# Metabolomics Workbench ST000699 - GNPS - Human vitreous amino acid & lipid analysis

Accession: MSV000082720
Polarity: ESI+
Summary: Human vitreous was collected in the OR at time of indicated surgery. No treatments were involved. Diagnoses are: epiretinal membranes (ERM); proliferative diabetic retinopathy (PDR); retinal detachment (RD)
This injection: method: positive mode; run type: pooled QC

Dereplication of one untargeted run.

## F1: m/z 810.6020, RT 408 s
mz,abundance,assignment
86.098,0.01,
125.000,0.03,C2H6O4P+
184.073,0.32,C5H15NO4P+
184.850,0.02,
184.865,0.01,
184.962,0.02,
185.070,0.02,
185.168,0.01,
506.359,0.01,
524.370,0.03,C26H55NO7P+
526.326,0.01,C28H49NO6P+
627.529,0.01,
807.998,0.08,
810.597,1.00,precursor
-> Fragments are those of a phosphatidylcholine. Mass fits PC 38:4, C46H84NO8P, as [M+H]+.

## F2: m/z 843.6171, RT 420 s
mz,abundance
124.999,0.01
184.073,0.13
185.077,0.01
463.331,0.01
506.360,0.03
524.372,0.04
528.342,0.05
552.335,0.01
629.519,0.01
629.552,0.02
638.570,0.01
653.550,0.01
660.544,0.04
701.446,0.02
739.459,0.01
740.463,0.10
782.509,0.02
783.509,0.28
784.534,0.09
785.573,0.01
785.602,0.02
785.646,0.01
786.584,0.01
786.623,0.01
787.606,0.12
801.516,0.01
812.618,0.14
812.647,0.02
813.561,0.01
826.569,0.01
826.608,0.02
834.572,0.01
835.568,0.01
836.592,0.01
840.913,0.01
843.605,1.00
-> No annotation.

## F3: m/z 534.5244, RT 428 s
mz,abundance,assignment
252.269,0.08,C17H34N+
264.269,0.78,C18H34N+
270.280,0.02,
282.279,0.11,C18H36NO+
504.511,0.02,
516.513,0.10,C35H66NO+ (H2O lost)
534.526,1.00,precursor
-> Ion formula C35H68NO2+; adduct and structure open. Class: Sphingolipids. (p = 1.00)
